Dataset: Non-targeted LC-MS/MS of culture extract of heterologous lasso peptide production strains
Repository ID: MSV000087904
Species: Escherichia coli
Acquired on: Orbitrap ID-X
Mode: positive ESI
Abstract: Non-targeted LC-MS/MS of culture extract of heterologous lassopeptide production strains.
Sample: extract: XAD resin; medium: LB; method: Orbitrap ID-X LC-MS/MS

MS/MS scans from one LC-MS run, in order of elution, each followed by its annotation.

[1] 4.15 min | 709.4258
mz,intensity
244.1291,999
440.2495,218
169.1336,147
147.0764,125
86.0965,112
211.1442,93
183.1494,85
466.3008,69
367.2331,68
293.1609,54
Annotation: Likely formula C33H56N8O9 ([M+H]+, ion C33H57N8O9+).
Peak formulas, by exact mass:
86.0965: C5H12N+
147.0764: C5H11N2O3+
169.1336: C9H17N2O+
183.1494: C10H19N2O+
211.1442: C11H19N2O2+
244.1291: C10H18N3O4+
293.1609: C14H21N4O3+
440.2495: C20H34N5O6+

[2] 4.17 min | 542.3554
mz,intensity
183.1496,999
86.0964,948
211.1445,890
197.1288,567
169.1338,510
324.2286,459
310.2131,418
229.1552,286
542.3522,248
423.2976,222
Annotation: Likely formula C26H47N5O7 ([M+H]+, ion C26H48N5O7+).
Peak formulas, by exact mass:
86.0964: C5H12N+
169.1338: C9H17N2O+
183.1496: C10H19N2O+
197.1288: C10H17N2O2+
211.1445: C11H19N2O2+
229.1552: C11H21N2O3+
310.2131: C16H28N3O3+
324.2286: C17H30N3O3+
423.2976: C22H39N4O4+ (C4H9NO3 lost)
542.3522: C26H48N5O7+ precursor
Candidates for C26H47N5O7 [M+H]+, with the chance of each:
0.05 CCC(C)C(NC(=O)C(NC(=O)C1CCCN1C(=O)C(N)C(C)C)C(C)CC)C(=O)NC(C(=O)O)C(C)O (in silico)
0.04 CCC(C)C(NC(=O)C(CC(C)C)NC(=O)C1CCCN1C(=O)C(N)C(C)C)C(=O)NC(C(=O)O)C(C)O (in silico)
0.03 CC(C)CC(NC(=O)C(CC(C)C)NC(=O)C1CCCN1C(=O)C(N)C(C)C)C(=O)NC(C(=O)O)C(C)O (in silico)
0.88 not listed

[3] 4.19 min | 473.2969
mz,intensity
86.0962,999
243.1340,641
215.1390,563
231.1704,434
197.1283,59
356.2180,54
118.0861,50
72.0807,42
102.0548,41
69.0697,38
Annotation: Likely formula C22H40N4O7 ([M+H]+, ion C22H41N4O7+).
Peak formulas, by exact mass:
72.0807: C4H10N+
86.0962: C5H12N+
102.0548: C4H8NO2+
118.0861: C5H12NO2+
197.1283: C10H17N2O2+
215.1390: C10H19N2O3+
231.1704: C11H23N2O3+
243.1340: C11H19N2O4+
356.2180: C17H30N3O5+ (C5H11NO2 lost)

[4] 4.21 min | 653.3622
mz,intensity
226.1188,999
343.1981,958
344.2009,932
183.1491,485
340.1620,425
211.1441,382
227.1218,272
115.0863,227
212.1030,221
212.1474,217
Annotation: Likely formula C29H48N8O9 ([M+H]+, ion C29H49N8O9+).
Peak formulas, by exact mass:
115.0863: C5H11N2O+
183.1491: C10H19N2O+
211.1441: C11H19N2O2+
212.1030: C9H14N3O3+
226.1188: C10H16N3O3+
340.1620: C14H22N5O5+
344.2009: C24H26NO+

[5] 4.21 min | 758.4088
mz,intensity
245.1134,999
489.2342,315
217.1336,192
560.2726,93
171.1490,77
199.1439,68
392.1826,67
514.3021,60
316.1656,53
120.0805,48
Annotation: Likely formula C37H55N7O10 ([M+H]+, ion C37H56N7O10+). Likely class: Carboxylic acids and derivatives.
Peak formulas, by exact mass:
120.0805: C8H10N+
171.1490: C9H19N2O+
199.1439: C10H19N2O2+
217.1336: C13H17N2O+
245.1134: C10H17N2O5+
316.1656: C17H22N3O3+
489.2342: C24H33N4O7+
560.2726: C27H38N5O8+ (C10H18N2O2 lost)
Candidates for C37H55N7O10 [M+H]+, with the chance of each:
0.12 CC(NC(=O)C(NC(=O)C(N)C(C)C)C(C)C)C(=O)N1CCCC1C(=O)NC(Cc1ccccc1)C(=O)N1CCCC1C(=O)NC(CCC(=O)O)C(=O)O (in silico)
0.88 not listed

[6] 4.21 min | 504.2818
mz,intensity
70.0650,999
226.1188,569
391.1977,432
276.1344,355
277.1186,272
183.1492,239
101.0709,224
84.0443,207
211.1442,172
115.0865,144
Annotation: Likely formula C25H37N5O6 ([M+H]+, ion C25H38N5O6+).
Peak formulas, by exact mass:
70.0650: C4H8N+
84.0443: C4H6NO+
101.0709: C4H9N2O+
115.0865: C5H11N2O+
183.1492: C10H19N2O+
211.1442: C11H19N2O2+
226.1188: C10H16N3O3+
276.1344: C14H18N3O3+
277.1186: C14H17N2O4+
391.1977: C19H27N4O5+ (C6H11NO lost)

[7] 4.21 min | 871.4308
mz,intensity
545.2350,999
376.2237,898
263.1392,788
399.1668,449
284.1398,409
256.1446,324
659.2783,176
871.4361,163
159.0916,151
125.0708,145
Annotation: Likely formula C40H58N10O12 ([M+H]+, ion C40H59N10O12+). Likely class: Polypeptides.
Peak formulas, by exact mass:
125.0708: C6H9N2O+
159.0916: C10H11N2+
256.1446: C15H18N3O+
263.1392: C14H19N2O3+
284.1398: C16H18N3O2+
871.4361: C40H59N10O12+ precursor

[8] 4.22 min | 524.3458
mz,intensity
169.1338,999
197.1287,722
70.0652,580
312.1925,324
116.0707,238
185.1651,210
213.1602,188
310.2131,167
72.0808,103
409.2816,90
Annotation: Likely formula C26H45N5O6 ([M+H]+, ion C26H46N5O6+). Likely class: Polypeptides.
Peak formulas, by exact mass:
70.0652: C4H8N+
72.0808: C4H10N+
116.0707: C5H10NO2+
169.1338: C9H17N2O+
185.1651: C10H21N2O+
197.1287: C10H17N2O2+
213.1602: C11H21N2O2+
310.2131: C16H28N3O3+
312.1925: C15H26N3O4+
409.2816: C21H37N4O4+ (C5H9NO2 lost)
Candidates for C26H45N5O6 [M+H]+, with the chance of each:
0.57 CC(C)CC(NC(=O)C(N)C(C)C)C(=O)N1CCCC1C(=O)NC(C(=O)N1CCCC1C(=O)O)C(C)C
0.03 CCC(C)C(NC(=O)C(N)C(C)C)C(=O)N1CCCC1C(=O)NC(C(=O)N1CCCC1C(=O)O)C(C)C (in silico)
0.40 not listed

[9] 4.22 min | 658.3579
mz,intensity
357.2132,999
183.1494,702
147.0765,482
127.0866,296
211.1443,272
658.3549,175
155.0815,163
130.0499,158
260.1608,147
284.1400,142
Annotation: Likely formula C32H47N7O8 ([M+H]+, ion C32H48N7O8+).
Peak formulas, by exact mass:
127.0866: C6H11N2O+
130.0499: C5H8NO3+
147.0765: C5H11N2O3+
155.0815: C7H11N2O2+
183.1494: C10H19N2O+
211.1443: C11H19N2O2+
284.1400: C16H18N3O2+
357.2132: C16H29N4O5+
658.3549: C32H48N7O8+ precursor

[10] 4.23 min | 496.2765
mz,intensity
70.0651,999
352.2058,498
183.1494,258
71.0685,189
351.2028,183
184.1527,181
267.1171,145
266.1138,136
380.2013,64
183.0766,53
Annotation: Likely formula C23H37N5O7 ([M+H]+, ion C23H38N5O7+).
Peak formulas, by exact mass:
70.0651: C4H8N+
183.0766: C8H11N2O3+
183.1494: C10H19N2O+
266.1138: C12H16N3O4+
351.2028: C17H27N4O4+ (C6H11NO3 lost)

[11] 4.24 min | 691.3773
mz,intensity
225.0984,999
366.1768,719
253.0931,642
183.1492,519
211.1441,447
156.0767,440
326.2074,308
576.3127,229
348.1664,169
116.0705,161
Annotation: Likely formula C32H50N8O9 ([M+H]+, ion C32H51N8O9+). Likely class: Polypeptides.
Peak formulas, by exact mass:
116.0705: C5H10NO2+
156.0767: C6H10N3O2+
183.1492: C10H19N2O+
211.1441: C11H19N2O2+
225.0984: C9H13N4O3+
253.0931: C10H13N4O4+
576.3127: C27H42N7O7+ (C5H9NO2 lost)

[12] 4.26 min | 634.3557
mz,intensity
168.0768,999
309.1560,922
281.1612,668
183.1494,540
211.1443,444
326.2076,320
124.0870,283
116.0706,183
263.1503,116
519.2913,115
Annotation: Likely formula C30H47N7O8 ([M+H]+, ion C30H48N7O8+).
Peak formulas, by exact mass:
116.0706: C5H10NO2+
124.0870: C6H10N3+
168.0768: C7H10N3O2+
183.1494: C10H19N2O+
211.1443: C11H19N2O2+
263.1503: C13H19N4O2+
281.1612: C13H21N4O3+
309.1560: C14H21N4O4+
519.2913: C25H39N6O6+ (C5H9NO2 lost)

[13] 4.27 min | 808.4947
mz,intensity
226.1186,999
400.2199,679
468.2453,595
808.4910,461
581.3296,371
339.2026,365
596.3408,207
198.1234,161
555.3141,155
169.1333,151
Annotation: Likely formula C38H65N9O10 ([M+H]+, ion C38H66N9O10+).
Peak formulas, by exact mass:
169.1333: C9H17N2O+
198.1234: C9H16N3O2+
226.1186: C10H16N3O3+
468.2453: C21H34N5O7+
808.4910: C38H66N9O10+ precursor

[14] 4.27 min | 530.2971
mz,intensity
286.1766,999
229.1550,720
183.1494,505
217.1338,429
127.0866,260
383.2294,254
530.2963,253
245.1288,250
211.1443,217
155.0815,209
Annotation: Likely formula C27H39N5O6 ([M+H]+, ion C27H40N5O6+).
Peak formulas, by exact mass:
127.0866: C6H11N2O+
155.0815: C7H11N2O2+
183.1494: C10H19N2O+
211.1443: C11H19N2O2+
217.1338: C13H17N2O+
229.1550: C11H21N2O3+
245.1288: C14H17N2O2+
286.1766: C13H24N3O4+
383.2294: C18H31N4O5+ (C9H9NO lost)
530.2963: C27H40N5O6+ precursor
Candidates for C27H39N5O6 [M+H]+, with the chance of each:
0.30 CCC(C)C(NC(=O)C1CCCN1C(=O)CNC(=O)C1CCCN1C(=O)C(N)Cc1ccccc1)C(=O)O
0.07 CC(C)CC(NC(=O)C1CCCN1C(=O)CNC(=O)C1CCCN1C(=O)C(N)Cc1ccccc1)C(=O)O (in silico)
0.63 not listed

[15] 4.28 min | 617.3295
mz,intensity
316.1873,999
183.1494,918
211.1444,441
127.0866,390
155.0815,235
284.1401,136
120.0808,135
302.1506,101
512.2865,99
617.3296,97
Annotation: Likely formula C30H44N6O8 ([M+H]+, ion C30H45N6O8+). Likely class: Polypeptides.
Peak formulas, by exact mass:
120.0808: C8H10N+
127.0866: C6H11N2O+
155.0815: C7H11N2O2+
183.1494: C10H19N2O+
211.1444: C11H19N2O2+
284.1401: C16H18N3O2+
302.1506: C16H20N3O3+
316.1873: C14H26N3O5+
512.2865: C27H38N5O5+ (C3H7NO3 lost)
617.3296: C30H45N6O8+ precursor
Candidates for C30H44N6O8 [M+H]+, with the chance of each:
0.08 CC(C)CC(NC(=O)C1CCCN1C(=O)C(Cc1ccccc1)NC(=O)C1CCCN1C(=O)CN)C(=O)NC(CO)C(=O)O (in silico)
0.08 CCC(C)C(NC(=O)C1CCCN1C(=O)C(Cc1ccccc1)NC(=O)C1CCCN1C(=O)CN)C(=O)NC(CO)C(=O)O (in silico)
0.84 not listed

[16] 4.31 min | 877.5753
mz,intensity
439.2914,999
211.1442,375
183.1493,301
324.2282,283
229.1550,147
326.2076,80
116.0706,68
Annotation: The ion is C44H77N8O10+. Likely class: Polypeptides.
Peak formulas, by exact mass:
116.0706: C5H10NO2+
183.1493: C10H19N2O+
211.1442: C11H19N2O2+
229.1550: C11H21N2O3+
324.2282: C17H30N3O3+

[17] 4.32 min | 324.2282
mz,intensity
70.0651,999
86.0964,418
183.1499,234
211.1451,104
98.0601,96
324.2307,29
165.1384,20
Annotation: Tentative composition C17H30N3O3+. Possibly formed in the source.
Peak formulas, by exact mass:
70.0651: C4H8N+
86.0964: C5H12N+
98.0601: C5H8NO+
183.1499: C10H19N2O+ (C7H11NO2 lost)
211.1451: C11H19N2O2+ (C6H11NO lost)
324.2307: C17H30N3O3+ precursor

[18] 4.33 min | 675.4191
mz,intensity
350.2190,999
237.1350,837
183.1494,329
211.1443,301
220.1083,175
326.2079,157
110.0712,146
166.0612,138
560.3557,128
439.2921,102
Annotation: Likely formula C33H54N8O7 ([M+H]+, ion C33H55N8O7+). Likely class: Polypeptides.
Peak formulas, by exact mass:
110.0712: C5H8N3+
166.0612: C7H8N3O2+
183.1494: C10H19N2O+
211.1443: C11H19N2O2+
220.1083: C11H14N3O2+
237.1350: C11H17N4O2+
350.2190: C17H28N5O3+
560.3557: C28H46N7O5+ (C5H9NO2 lost)

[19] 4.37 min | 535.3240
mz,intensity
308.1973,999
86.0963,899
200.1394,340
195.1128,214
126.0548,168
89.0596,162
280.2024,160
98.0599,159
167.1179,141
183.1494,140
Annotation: Likely formula C26H42N6O6 ([M+H]+, ion C26H43N6O6+). Likely class: Carboxylic acids and derivatives.
Peak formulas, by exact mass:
86.0963: C5H12N+
98.0599: C5H8NO+
126.0548: C6H8NO2+
167.1179: C9H15N2O+
183.1494: C10H19N2O+
195.1128: C10H15N2O2+
200.1394: C9H18N3O2+
280.2024: C15H26N3O2+
308.1973: C16H26N3O3+

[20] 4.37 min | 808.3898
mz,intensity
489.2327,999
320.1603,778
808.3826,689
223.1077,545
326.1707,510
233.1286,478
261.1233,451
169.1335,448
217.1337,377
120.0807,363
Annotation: Likely formula C40H53N7O11 ([M+H]+, ion C40H54N7O11+). Likely class: Polypeptides.
Peak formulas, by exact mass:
120.0807: C8H10N+
169.1335: C9H17N2O+
217.1337: C13H17N2O+
223.1077: C11H15N2O3+
233.1286: C13H17N2O2+
261.1233: C14H17N2O3+
320.1603: C16H22N3O4+
326.1707: C15H24N3O5+
808.3826: C40H54N7O11+ precursor
Candidates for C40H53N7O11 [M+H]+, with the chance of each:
0.13 CC(C)C(NC(=O)C1CCCN1C(=O)C(N)Cc1ccc(O)cc1)C(=O)NC(CCC(=O)O)C(=O)N1CCCC1C(=O)NC(Cc1ccccc1)C(=O)NCC(=O)O (in silico)
0.87 not listed

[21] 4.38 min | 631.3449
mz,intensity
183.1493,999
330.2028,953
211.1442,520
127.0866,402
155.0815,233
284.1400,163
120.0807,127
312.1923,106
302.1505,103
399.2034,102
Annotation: Likely formula C31H46N6O8 ([M+H]+, ion C31H47N6O8+). Likely class: Polypeptides.
Peak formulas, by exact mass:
120.0807: C8H10N+
127.0866: C6H11N2O+
155.0815: C7H11N2O2+
183.1493: C10H19N2O+
211.1442: C11H19N2O2+
284.1400: C16H18N3O2+
302.1505: C16H20N3O3+
312.1923: C15H26N3O4+
330.2028: C15H28N3O5+
399.2034: C21H27N4O4+

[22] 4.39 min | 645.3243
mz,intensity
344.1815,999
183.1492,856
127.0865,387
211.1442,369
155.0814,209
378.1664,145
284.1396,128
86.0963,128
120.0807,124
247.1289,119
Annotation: Likely formula C31H44N6O9 ([M+H]+, ion C31H45N6O9+).
Peak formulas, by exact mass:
86.0963: C5H12N+
120.0807: C8H10N+
127.0865: C6H11N2O+
155.0814: C7H11N2O2+
183.1492: C10H19N2O+
211.1442: C11H19N2O2+
247.1289: C10H19N2O5+
284.1396: C16H18N3O2+
344.1815: C15H26N3O6+
378.1664: C18H24N3O6+

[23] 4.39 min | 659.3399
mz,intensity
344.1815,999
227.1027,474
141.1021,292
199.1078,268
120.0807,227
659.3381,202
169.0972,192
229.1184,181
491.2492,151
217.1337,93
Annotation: Likely formula C32H46N6O9 ([M+H]+, ion C32H47N6O9+). Likely class: Carboxylic acids and derivatives.
Peak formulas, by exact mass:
120.0807: C8H10N+
141.1021: C7H13N2O+
169.0972: C8H13N2O2+
199.1078: C9H15N2O3+
217.1337: C13H17N2O+
227.1027: C10H15N2O4+
229.1184: C10H17N2O4+
344.1815: C15H26N3O6+
491.2492: C24H35N4O7+ (C8H12N2O2 lost)
659.3381: C32H47N6O9+ precursor
Candidates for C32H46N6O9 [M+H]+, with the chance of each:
0.23 CC(N)C(=O)N1CCCC1C(=O)NC(Cc1ccccc1)C(=O)N1CCCC1C(=O)NC(CCC(=O)O)C(=O)NC(C(=O)O)C(C)C (in silico)
0.77 not listed

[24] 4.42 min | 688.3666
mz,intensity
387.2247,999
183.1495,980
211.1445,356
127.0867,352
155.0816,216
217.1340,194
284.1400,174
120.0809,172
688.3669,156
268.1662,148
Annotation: Likely formula C33H49N7O9 ([M+H]+, ion C33H50N7O9+). Likely class: Polypeptides.
Peak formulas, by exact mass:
120.0809: C8H10N+
127.0867: C6H11N2O+
155.0816: C7H11N2O2+
183.1495: C10H19N2O+
211.1445: C11H19N2O2+
217.1340: C13H17N2O+
268.1662: C13H22N3O3+
284.1400: C16H18N3O2+
387.2247: C17H31N4O6+
688.3669: C33H50N7O9+ precursor

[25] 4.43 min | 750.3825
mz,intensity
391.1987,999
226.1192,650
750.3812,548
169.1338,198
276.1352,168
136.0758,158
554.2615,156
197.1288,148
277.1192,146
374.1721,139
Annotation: Likely formula C38H51N7O9 ([M+H]+, ion C38H52N7O9+). Likely class: Carboxylic acids and derivatives.
Peak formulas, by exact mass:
136.0758: C8H10NO+
169.1338: C9H17N2O+
197.1288: C10H17N2O2+
226.1192: C10H16N3O3+
276.1352: C14H18N3O3+
554.2615: C28H36N5O7+ (C10H16N2O2 lost)
750.3812: C38H52N7O9+ precursor

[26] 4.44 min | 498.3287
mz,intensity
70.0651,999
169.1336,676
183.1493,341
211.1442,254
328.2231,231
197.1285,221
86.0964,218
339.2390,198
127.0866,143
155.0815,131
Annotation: Likely formula C24H43N5O6 ([M+H]+, ion C24H44N5O6+). Likely class: Polypeptides.
Peak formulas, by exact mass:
70.0651: C4H8N+
86.0964: C5H12N+
127.0866: C6H11N2O+
155.0815: C7H11N2O2+
169.1336: C9H17N2O+
183.1493: C10H19N2O+
197.1285: C10H17N2O2+
211.1442: C11H19N2O2+
328.2231: C16H30N3O4+ (C8H14N2O2 lost)
339.2390: C17H31N4O3+ (C7H13NO3 lost)

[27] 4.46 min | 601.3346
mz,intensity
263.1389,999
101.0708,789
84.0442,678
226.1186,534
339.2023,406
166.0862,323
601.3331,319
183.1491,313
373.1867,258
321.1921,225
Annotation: Likely formula C30H44N6O7 ([M+H]+, ion C30H45N6O7+). Likely class: Carboxylic acids and derivatives.
Peak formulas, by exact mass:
84.0442: C4H6NO+
101.0708: C4H9N2O+
166.0862: C9H12NO2+
183.1491: C10H19N2O+
226.1186: C10H16N3O3+
263.1389: C14H19N2O3+
339.2023: C16H27N4O4+
373.1867: C19H25N4O4+
601.3331: C30H45N6O7+ precursor

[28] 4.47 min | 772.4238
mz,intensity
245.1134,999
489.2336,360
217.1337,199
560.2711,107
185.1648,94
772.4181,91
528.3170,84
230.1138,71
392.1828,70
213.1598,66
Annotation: Likely formula C38H57N7O10 ([M+H]+, ion C38H58N7O10+).
Peak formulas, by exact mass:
185.1648: C10H21N2O+
213.1598: C11H21N2O2+
217.1337: C13H17N2O+
230.1138: C9H16N3O4+
245.1134: C10H17N2O5+
489.2336: C24H33N4O7+
560.2711: C27H38N5O8+
772.4181: C38H58N7O10+ precursor

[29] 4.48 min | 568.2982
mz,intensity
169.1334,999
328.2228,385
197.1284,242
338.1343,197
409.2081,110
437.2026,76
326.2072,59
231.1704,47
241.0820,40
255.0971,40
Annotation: Likely formula C26H41N5O9 ([M+H]+, ion C26H42N5O9+). Likely class: Polypeptides.
Peak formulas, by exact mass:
169.1334: C9H17N2O+
197.1284: C10H17N2O2+
231.1704: C11H23N2O3+
241.0820: C10H13N2O5+
326.2072: C16H28N3O4+
328.2228: C16H30N3O4+
338.1343: C15H20N3O6+
409.2081: C19H29N4O6+ (C7H13NO3 lost)
437.2026: C20H29N4O7+ (C6H13NO2 lost)
Candidates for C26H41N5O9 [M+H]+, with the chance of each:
0.08 CC(C)CC(NC(=O)C(NC(=O)C1CCCN1C(=O)C(CCC(=O)O)NC(=O)C1CCC(=O)N1)C(C)C)C(=O)O (in silico)
0.03 CCC(C)C(NC(=O)C(NC(=O)C1CCCN1C(=O)C(CCC(=O)O)NC(=O)C1CCC(=O)N1)C(C)C)C(=O)O (in silico)
0.89 not listed

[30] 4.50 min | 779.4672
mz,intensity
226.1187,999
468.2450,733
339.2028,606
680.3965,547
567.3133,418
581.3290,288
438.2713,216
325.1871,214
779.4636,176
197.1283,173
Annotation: Likely formula C37H62N8O10 ([M+H]+, ion C37H63N8O10+). Likely class: Carboxylic acids and derivatives.
Peak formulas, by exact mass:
197.1283: C10H17N2O2+
226.1187: C10H16N3O3+
468.2450: C21H34N5O7+
567.3133: C26H43N6O8+
581.3290: C27H45N6O8+ (C10H18N2O2 lost)
680.3965: C32H54N7O9+ (C5H9NO lost)
779.4636: C37H63N8O10+ precursor
